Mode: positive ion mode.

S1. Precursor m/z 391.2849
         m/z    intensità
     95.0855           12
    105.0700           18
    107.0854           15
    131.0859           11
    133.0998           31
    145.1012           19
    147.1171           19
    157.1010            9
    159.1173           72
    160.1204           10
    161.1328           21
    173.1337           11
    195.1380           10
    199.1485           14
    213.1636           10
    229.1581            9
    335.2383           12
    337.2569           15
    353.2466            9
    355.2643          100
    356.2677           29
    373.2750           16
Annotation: Ion C24H39O4+, likely [M+H]+ of C24H38O4; structure open. Likely class: Steroids and steroid derivatives. (p = 0.79). Retention 5.5 min.
Ranked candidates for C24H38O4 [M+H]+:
- CC(CCC(=O)O)C1CCC2C3CC(=O)C4CC(O)CCC4(C)C3CCC12C 9%
- 3beta,7beta-Dihydroxychol-5-en-24-oic Acid, CC(CCC(=O)O)C1CCC2C3C(O)C=C4CC(O)CCC4(C)C3CCC12C 5%
- none of these 86%
Annotated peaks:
- 95.0855: C7H11+
- 105.0700: C8H9+
- 107.0854: C8H11+
- 131.0859: C10H11+
- 133.0998: C10H13+
- 145.1012: C11H13+
- 147.1171: C11H15+
- 157.1010: C12H13+
- 159.1173: C12H15+
- 161.1328: C12H17+
- 195.1380: C12H19O2+
- 199.1485: C15H19+
- 213.1636: C16H21+
- 229.1581: C16H21O+
- 355.2643: C24H35O2+
- 373.2750: C24H37O3+

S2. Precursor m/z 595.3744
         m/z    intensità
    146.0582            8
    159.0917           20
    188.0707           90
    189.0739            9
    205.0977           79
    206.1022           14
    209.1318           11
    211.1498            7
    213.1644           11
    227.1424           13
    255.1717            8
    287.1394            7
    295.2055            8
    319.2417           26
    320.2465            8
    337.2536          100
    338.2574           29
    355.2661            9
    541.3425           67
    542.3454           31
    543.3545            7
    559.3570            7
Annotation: [M+H]+ of Trp-CA (C35H50N2O6); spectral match. CC(CCC(=O)NC(Cc1c[nH]c2ccccc12)C(=O)O)C1CCC2C3C(O)CC4CC(O)CCC4(C)C3CC(O)C12C. Retention 5.5 min.
Annotated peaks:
- 159.0917: C10H11N2+ tryptophan immonium
- 188.0707: C11H10NO2+ from *C(Cc1c[nH]c2ccccc12)C(=O)O
- 205.0977: C11H13N2O2+ from *NC(Cc1c[nH]c2ccccc12)C(=O)O
- 209.1318: C16H17+
- 213.1644: C16H21+
- 227.1424: C16H19O+
- 255.1717: C13H23N2O3+
- 287.1394: C16H19N2O3+ from *C(C)CCC(=O)NC(Cc1c[nH]c2ccccc12)C(=O)O
- 295.2055: C21H27O+
- 319.2417: C24H31+
- 337.2536: C24H33O+
- 541.3425: C35H45N2O3+

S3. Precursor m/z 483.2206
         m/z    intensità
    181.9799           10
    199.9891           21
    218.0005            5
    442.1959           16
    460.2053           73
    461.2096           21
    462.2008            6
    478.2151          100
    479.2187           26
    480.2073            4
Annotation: No confident match or formula. Retention 5.8 min.

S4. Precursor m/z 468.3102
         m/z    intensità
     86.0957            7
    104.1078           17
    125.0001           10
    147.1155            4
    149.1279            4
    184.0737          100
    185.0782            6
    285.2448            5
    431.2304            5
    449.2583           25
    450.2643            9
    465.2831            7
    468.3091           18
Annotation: Level 3: LPC 14:0 | C22H46NO7P | [M+H]+. The spectrum gives chain length, not branching or attachment site. Retention 5.9 min.
Annotated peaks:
- 86.0957: C5H12N+
- 104.1078: C5H14NO+
- 125.0001: C2H6O4P+
- 147.1155: C11H15+
- 184.0737: C5H15NO4P+
- 468.3091: precursor

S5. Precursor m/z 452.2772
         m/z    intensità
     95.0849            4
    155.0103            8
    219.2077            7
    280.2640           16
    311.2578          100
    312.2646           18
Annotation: [M+H]+ of LPE 16:1, C21H42NO7P (rule-based lipid annotation). The chain is known only by its carbons and double bonds. Retention 6.0 min.
Annotated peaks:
- 95.0849: C7H11+
- 155.0103: C3H8O5P+
- 280.2640: C18H34NO+
- 311.2578: C19H35O3+

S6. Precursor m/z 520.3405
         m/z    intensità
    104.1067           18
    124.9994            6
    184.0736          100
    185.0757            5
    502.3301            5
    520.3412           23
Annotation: LPC 18:2, C26H50NO7P, [M+H]+; lysophosphatidylcholine by its class-specific fragments. Double-bond position and branching are not determined. Retention 6.3 min.
Annotated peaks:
- 104.1067: C5H14NO+
- 124.9994: C2H6O4P+
- 184.0736: C5H15NO4P+
- 502.3301: C26H49NO6P+
- 520.3412: precursor

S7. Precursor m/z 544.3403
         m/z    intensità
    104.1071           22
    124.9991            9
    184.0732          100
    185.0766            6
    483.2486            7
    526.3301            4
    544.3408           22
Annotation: [M+H]+ of LPC 20:4, C28H50NO7P (rule-based lipid annotation). Retention 6.3 min.
Annotated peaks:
- 104.1071: C5H14NO+
- 124.9991: C2H6O4P+
- 184.0732: C5H15NO4P+
- 526.3301: C28H49NO6P+
- 544.3408: precursor

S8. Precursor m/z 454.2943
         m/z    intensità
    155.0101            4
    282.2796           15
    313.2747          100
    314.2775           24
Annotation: Fragments are those of a lysophosphatidylethanolamine. Mass fits LPE 16:0, C21H44NO7P, as [M+H]+. Retention 6.4 min.
Annotated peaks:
- 155.0101: C3H8O5P+
- 282.2796: C18H36NO+
- 313.2747: C19H37O3+

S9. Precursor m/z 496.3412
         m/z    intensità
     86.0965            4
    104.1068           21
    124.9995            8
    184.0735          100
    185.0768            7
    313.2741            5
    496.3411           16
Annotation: Fragments are those of a lysophosphatidylcholine. Mass fits LPC 16:0, C24H50NO7P, as [M+H]+. Retention 6.5 min.
Annotated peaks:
- 86.0965: C5H12N+
- 104.1068: C5H14NO+
- 124.9995: C2H6O4P+
- 184.0735: C5H15NO4P+
- 313.2741: C19H37O3+
- 496.3411: precursor

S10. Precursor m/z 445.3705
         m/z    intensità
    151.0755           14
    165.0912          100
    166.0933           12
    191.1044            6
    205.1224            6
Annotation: Ion C29H49O3+, likely [M+H]+ of C29H48O3; structure open. Likely class: Prenol lipids. (p = 0.90). Retention 6.6 min.
Ranked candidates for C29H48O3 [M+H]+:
- Cc1c(C)c2c(c(C)c1O)CCC(C)(CCCC(C)CCCC(C)CCCC(C)C=O)O2 (in silico) 9%
- Cc1c(C)c2c(c(C)c1O)CCC(C)(CCCC(C)CCCC(C)CCCC1(C)CO1)O2 (in silico) 4%
- Cc1c(C)c2c(c(C)c1O)CC(=O)C(C)(CCCC(C)CCCC(C)CCCC(C)C)O2 3%
- none of these 84%
Annotated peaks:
- 151.0755: C9H11O2+
- 165.0912: C10H13O2+
- 205.1224: C13H17O2+

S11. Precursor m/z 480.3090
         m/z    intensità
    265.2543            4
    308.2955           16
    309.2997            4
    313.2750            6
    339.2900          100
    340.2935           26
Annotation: lysophosphatidylethanolamine; LPE 18:1; C23H46NO7P; [M+H]+. Retention 6.6 min.
Annotated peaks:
- 308.2955: C20H38NO+
- 313.2750: C19H37O3+
- 339.2900: C21H39O3+

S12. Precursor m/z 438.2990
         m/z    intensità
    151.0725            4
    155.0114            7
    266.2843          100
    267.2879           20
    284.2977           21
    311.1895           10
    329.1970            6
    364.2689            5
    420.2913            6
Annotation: Ion C21H45NO6P+, likely [M+H]+ of C21H44NO6P; structure open. (p = 0.96). Retention 6.6 min.
Annotated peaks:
- 266.2843: C18H36N+

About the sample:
Source: Mus musculus
Acquired on: impact
Method: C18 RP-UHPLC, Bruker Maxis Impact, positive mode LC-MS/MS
